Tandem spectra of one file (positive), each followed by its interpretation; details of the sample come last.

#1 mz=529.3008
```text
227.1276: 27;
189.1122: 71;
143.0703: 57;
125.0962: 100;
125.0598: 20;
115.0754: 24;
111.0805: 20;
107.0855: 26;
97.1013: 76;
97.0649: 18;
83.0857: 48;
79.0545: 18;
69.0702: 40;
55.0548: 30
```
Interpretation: Best ion formula, uncertain: C27H45O10+. This ion alone may not settle the call. Observed at 305 s.
Peak formulas, by exact mass: 227.1276: C12H19O4+; 189.1122: C9H17O4+; 143.0703: C7H11O3+; 125.0598: C7H9O2+; 115.0754: C6H11O2+; 111.0805: C7H11O+; 107.0855: C8H11+; 97.1013: C7H13+; 97.0649: C6H9O+; 83.0857: C6H11+; 79.0545: C6H7+; 69.0702: C5H9+; 55.0548: C4H7+

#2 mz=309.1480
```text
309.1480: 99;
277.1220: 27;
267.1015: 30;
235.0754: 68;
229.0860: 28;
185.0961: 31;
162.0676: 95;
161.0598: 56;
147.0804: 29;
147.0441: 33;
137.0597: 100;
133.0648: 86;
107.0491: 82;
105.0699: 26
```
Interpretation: The ion is C20H21O3+. Observed at 307 s.
Peak formulas, by exact mass: 309.1480: precursor; 277.1220: C19H17O2+ (loss of CH4O); 267.1015: C17H15O3+ (loss of C3H6); 235.0754: C16H11O2+ (loss of C4H10O); 229.0860: C14H13O3+ (loss of C6H8); 185.0961: C13H13O+; 162.0676: C10H10O2+•; 161.0598: C10H9O2+; 147.0804: C10H11O+; 147.0441: C9H7O2+; 137.0597: C8H9O2+; 133.0648: C9H9O+; 107.0491: C7H7O+; 105.0699: C8H9+

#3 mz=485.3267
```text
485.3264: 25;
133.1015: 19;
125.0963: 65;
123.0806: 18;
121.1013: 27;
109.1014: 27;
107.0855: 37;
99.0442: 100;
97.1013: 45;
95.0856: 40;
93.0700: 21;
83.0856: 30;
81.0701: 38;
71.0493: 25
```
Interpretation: The ion is C30H45O5+. Observed at 310 s.
Peak formulas, by exact mass: 485.3264: precursor; 123.0806: C8H11O+; 109.1014: C8H13+; 107.0855: C8H11+; 99.0442: C5H7O2+; 97.1013: C7H13+; 95.0856: C7H11+; 93.0700: C7H9+; 83.0856: C6H11+; 81.0701: C6H9+; 71.0493: C4H7O+

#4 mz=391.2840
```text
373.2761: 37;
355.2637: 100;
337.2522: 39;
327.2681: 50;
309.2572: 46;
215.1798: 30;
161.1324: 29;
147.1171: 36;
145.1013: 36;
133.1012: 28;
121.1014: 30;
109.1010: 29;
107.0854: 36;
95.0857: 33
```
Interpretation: The ion is C24H39O4+. Class: Steroids and steroid derivatives. Observed at 311 s.
Peak formulas, by exact mass: 355.2637: C24H35O2+ (loss of 2 H2O); 337.2522: C24H33O+ (loss of 3 H2O); 327.2681: C23H35O+ (loss of CH2O2 + H2O); 309.2572: C23H33+ (loss of CH6O4); 215.1798: C16H23+; 161.1324: C12H17+; 147.1171: C11H15+; 145.1013: C11H13+; 109.1010: C8H13+; 107.0854: C8H11+; 95.0857: C7H11+

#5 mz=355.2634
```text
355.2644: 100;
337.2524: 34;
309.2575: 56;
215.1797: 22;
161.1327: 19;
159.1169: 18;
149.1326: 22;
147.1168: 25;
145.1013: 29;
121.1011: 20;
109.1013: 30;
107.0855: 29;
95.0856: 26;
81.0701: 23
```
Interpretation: The ion is C24H35O2+. May be an in-source fragment. Observed at 311 s.
Peak formulas, by exact mass: 355.2644: precursor; 337.2524: C24H33O+ (loss of H2O); 309.2575: C23H33+ (loss of CH2O2); 215.1797: C16H23+; 161.1327: C12H17+; 159.1169: C12H15+; 149.1326: C11H17+; 147.1168: C11H15+; 145.1013: C11H13+; 109.1013: C8H13+; 107.0855: C8H11+; 95.0856: C7H11+; 81.0701: C6H9+

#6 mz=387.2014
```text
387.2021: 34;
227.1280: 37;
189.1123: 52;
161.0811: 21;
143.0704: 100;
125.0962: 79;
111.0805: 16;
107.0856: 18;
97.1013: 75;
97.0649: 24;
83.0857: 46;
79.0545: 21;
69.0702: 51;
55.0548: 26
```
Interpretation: The ion is C19H31O8+. Observed at 313 s.
Peak formulas, by exact mass: 387.2021: precursor; 227.1280: C12H19O4+; 189.1123: C9H17O4+; 161.0811: C7H13O4+; 143.0704: C7H11O3+; 111.0805: C7H11O+; 107.0856: C8H11+; 97.1013: C7H13+; 97.0649: C6H9O+; 83.0857: C6H11+; 79.0545: C6H7+; 69.0702: C5H9+; 55.0548: C4H7+

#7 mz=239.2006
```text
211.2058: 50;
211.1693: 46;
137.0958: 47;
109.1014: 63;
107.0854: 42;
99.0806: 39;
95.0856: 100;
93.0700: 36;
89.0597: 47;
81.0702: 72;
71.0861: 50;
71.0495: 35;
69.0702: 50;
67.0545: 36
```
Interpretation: The ion is C15H27O2+. Observed at 314 s.
Peak formulas, by exact mass: 211.2058: C14H27O+ (loss of CO); 211.1693: C13H23O2+ (loss of C2H4); 137.0958: C9H13O+; 109.1014: C8H13+; 107.0854: C8H11+; 99.0806: C6H11O+; 95.0856: C7H11+; 93.0700: C7H9+; 81.0702: C6H9+; 71.0861: C5H11+; 71.0495: C4H7O+; 69.0702: C5H9+; 67.0545: C5H7+

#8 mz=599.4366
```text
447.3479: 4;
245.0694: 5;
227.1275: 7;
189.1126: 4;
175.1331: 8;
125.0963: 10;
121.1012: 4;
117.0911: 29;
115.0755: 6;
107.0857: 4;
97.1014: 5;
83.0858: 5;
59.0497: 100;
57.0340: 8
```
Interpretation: [M+H]+ of C30H62O11. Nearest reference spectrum PPG (10), CC(O)COC(C)COC(C)COC(C)COC(C)COC(C)COC(C)COC(C)COC(C)COC(C)CO; the fit is partial, so an isomer is as likely. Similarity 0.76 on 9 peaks. Observed at 315 s.
Peak formulas, by exact mass: 175.1331: C9H19O3+; 117.0911: C6H13O2+; 115.0755: C6H11O2+; 59.0497: C3H7O+; 57.0340: C3H5O+

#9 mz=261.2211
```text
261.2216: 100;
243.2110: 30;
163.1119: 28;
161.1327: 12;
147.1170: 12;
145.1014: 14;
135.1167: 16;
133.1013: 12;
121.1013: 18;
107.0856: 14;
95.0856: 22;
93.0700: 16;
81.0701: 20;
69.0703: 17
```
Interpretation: The ion is C18H29O+. Observed at 315 s.
Peak formulas, by exact mass: 261.2216: precursor; 243.2110: C18H27+ (loss of H2O); 163.1119: C11H15O+ (loss of C7H14); 161.1327: C12H17+; 147.1170: C11H15+; 145.1014: C11H13+; 135.1167: C10H15+; 107.0856: C8H11+; 95.0856: C7H11+; 93.0700: C7H9+; 81.0701: C6H9+; 69.0703: C5H9+

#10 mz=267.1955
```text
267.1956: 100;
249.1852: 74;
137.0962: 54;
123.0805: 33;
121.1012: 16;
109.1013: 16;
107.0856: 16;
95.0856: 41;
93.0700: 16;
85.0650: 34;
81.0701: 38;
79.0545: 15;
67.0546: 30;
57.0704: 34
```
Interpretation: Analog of FA 18:3;O; mass difference -28.0313, -C2H4. 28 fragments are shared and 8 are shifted. So [M+H]+ of C16H26O3. Reads as C2H4 fewer (chain two carbons shorter). The formula is firmer than the structure. Observed at 315 s.
Peak formulas, by exact mass: 267.1956: precursor; 249.1852: C16H25O2+ (loss of H2O); 137.0962: C9H13O+; 123.0805: C8H11O+; 109.1013: C8H13+; 107.0856: C8H11+; 95.0856: C7H11+; 93.0700: C7H9+; 85.0650: C5H9O+; 81.0701: C6H9+; 79.0545: C6H7+; 67.0546: C5H7+; 57.0704: C4H9+

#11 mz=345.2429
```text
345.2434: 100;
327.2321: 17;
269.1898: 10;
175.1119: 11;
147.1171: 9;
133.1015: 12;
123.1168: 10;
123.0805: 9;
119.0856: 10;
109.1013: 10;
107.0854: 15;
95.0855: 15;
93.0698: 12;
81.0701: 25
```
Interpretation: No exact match. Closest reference: FA 18:4;O ([M+H-H2O]+ 275.2006), shifted by +70.0419 (+C4H6O). 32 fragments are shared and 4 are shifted. Ion formula C22H33O3+. The link is tentative. Observed at 315 s.
Peak formulas, by exact mass: 345.2434: precursor; 327.2321: C22H31O2+ (loss of H2O); 175.1119: C12H15O+; 147.1171: C11H15+; 123.1168: C9H15+; 123.0805: C8H11O+; 119.0856: C9H11+; 109.1013: C8H13+; 107.0854: C8H11+; 95.0855: C7H11+; 93.0698: C7H9+; 81.0701: C6H9+

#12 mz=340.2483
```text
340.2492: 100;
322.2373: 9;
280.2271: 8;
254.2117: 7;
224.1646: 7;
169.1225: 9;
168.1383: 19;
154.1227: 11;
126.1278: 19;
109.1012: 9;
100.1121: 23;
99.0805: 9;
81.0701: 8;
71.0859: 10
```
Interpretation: The ion is C19H34NO4+. Observed at 316 s.
Peak formulas, by exact mass: 340.2492: precursor; 322.2373: C19H32NO3+ (loss of H2O); 280.2271: C17H30NO2+ (loss of C2H4O2); 254.2117: C15H28NO2+ (loss of C4H6O2); 224.1646: C13H22NO2+; 169.1225: C10H17O2+; 168.1383: C10H18NO+; 154.1227: C9H16NO+; 126.1278: C8H16N+; 109.1012: C8H13+; 100.1121: C6H14N+; 99.0805: C6H11O+; 81.0701: C6H9+; 71.0859: C5H11+

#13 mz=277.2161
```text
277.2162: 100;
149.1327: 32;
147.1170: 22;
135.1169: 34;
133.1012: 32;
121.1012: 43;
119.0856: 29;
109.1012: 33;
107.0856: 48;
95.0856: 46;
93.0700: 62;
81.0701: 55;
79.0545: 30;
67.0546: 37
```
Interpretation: The ion is C18H29O2+. Observed at 318 s.
Peak formulas, by exact mass: 277.2162: precursor; 149.1327: C11H17+; 147.1170: C11H15+; 135.1169: C10H15+; 119.0856: C9H11+; 109.1012: C8H13+; 107.0856: C8H11+; 95.0856: C7H11+; 93.0700: C7H9+; 81.0701: C6H9+; 79.0545: C6H7+; 67.0546: C5H7+

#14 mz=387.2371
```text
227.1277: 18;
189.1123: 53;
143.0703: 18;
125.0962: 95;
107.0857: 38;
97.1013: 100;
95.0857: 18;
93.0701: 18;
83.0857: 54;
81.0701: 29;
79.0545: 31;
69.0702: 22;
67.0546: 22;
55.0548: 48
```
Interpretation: The ion is C20H35O7+. Observed at 318 s.
Peak formulas, by exact mass: 227.1277: C12H19O4+; 189.1123: C9H17O4+; 143.0703: C7H11O3+; 107.0857: C8H11+; 97.1013: C7H13+; 95.0857: C7H11+; 93.0701: C7H9+; 83.0857: C6H11+; 81.0701: C6H9+; 79.0545: C6H7+; 69.0702: C5H9+; 67.0546: C5H7+; 55.0548: C4H7+

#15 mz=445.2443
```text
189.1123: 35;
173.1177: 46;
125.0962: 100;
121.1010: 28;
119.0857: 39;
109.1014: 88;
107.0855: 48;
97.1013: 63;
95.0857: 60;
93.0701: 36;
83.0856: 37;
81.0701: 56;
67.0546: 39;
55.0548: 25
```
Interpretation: Best ion formula, uncertain: C22H37O9+. Observed at 321 s.
Peak formulas, by exact mass: 189.1123: C9H17O4+; 173.1177: C9H17O3+; 119.0857: C9H11+; 109.1014: C8H13+; 107.0855: C8H11+; 97.1013: C7H13+; 95.0857: C7H11+; 93.0701: C7H9+; 83.0856: C6H11+; 81.0701: C6H9+; 67.0546: C5H7+; 55.0548: C4H7+

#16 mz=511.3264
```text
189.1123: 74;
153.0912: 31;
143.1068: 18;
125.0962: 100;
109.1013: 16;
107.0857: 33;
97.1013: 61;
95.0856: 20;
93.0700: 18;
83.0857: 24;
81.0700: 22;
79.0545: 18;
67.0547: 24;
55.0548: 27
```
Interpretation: The ion is C28H47O8+. Observed at 321 s.
Peak formulas, by exact mass: 189.1123: C9H17O4+; 153.0912: C9H13O2+; 143.1068: C8H15O2+; 109.1013: C8H13+; 107.0857: C8H11+; 97.1013: C7H13+; 95.0856: C7H11+; 93.0700: C7H9+; 83.0857: C6H11+; 81.0700: C6H9+; 79.0545: C6H7+; 67.0547: C5H7+; 55.0548: C4H7+

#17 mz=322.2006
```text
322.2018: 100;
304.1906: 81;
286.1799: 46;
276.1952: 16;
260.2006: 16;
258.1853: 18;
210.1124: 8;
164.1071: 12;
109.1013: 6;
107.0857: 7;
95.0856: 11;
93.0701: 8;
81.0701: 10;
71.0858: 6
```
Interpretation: The ion is C18H28NO4+. Observed at 325 s.
Peak formulas, by exact mass: 322.2018: precursor; 304.1906: C18H26NO3+ (loss of H2O); 286.1799: C18H24NO2+ (loss of 2 H2O); 276.1952: C17H26NO2+ (loss of CH2O2); 260.2006: C17H26NO+ (loss of CH2O3); 258.1853: C17H24NO+ (loss of CH2O2 + H2O); 210.1124: C11H16NO3+; 164.1071: C10H14NO+; 109.1013: C8H13+; 107.0857: C8H11+; 95.0856: C7H11+; 93.0701: C7H9+; 81.0701: C6H9+; 71.0858: C5H11+

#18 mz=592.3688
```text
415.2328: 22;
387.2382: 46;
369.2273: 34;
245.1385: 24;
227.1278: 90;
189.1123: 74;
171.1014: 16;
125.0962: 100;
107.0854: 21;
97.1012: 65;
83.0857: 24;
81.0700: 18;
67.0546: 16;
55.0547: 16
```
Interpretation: Ion C29H54NO11+, likely [M+NH4]+ of C29H50O11; structure open. Observed at 328 s.
Peak formulas, by exact mass: 415.2328: C21H35O8+; 387.2382: C20H35O7+; 369.2273: C20H33O6+; 245.1385: C12H21O5+; 227.1278: C12H19O4+; 189.1123: C9H17O4+; 171.1014: C9H15O3+; 107.0854: C8H11+; 97.1012: C7H13+; 83.0857: C6H11+; 81.0700: C6H9+; 67.0546: C5H7+; 55.0547: C4H7+

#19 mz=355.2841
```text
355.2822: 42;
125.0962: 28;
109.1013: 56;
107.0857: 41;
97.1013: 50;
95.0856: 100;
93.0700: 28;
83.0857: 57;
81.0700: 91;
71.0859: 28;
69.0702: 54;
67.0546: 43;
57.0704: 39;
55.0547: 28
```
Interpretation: The ion is C21H39O4+. Observed at 330 s.
Peak formulas, by exact mass: 355.2822: precursor; 109.1013: C8H13+; 107.0857: C8H11+; 97.1013: C7H13+; 95.0856: C7H11+; 93.0700: C7H9+; 83.0857: C6H11+; 81.0700: C6H9+; 71.0859: C5H11+; 69.0702: C5H9+; 67.0546: C5H7+; 57.0704: C4H9+; 55.0547: C4H7+

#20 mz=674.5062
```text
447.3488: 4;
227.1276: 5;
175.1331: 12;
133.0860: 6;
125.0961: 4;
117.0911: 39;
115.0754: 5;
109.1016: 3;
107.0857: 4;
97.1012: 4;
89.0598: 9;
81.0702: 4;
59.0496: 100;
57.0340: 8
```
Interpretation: [M+NH4]+ of C33H68O12: PPG (11), CC(O)COC(C)COC(C)COC(C)COC(C)COC(C)COC(C)COC(C)COC(C)COC(C)COC(C)CO. Observed at 331 s.
Peak formulas, by exact mass: 227.1276: C12H19O4+; 175.1331: C9H19O3+; 117.0911: C6H13O2+; 115.0754: C6H11O2+; 107.0857: C8H11+; 89.0598: C4H9O2+ (*COC(C)CO); 81.0702: C6H9+; 59.0496: C3H7O+; 57.0340: C3H5O+
Chance of each structure for C33H68O12 [M+NH4]+: PPG (11), CC(O)COC(C)COC(C)COC(C)COC(C)COC(C)COC(C)COC(C)COC(C)COC(C)COC(C)CO (0.91); not listed (0.09)

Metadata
Source: Homo sapiens
Instrument: Q Exactive
Study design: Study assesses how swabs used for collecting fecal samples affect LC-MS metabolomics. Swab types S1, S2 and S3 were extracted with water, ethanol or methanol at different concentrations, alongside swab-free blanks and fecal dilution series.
Material: feces
Method: C18 RP-UHPLC Q Exactive positive
Swab type: S3
Extract: 90% methanol
Title: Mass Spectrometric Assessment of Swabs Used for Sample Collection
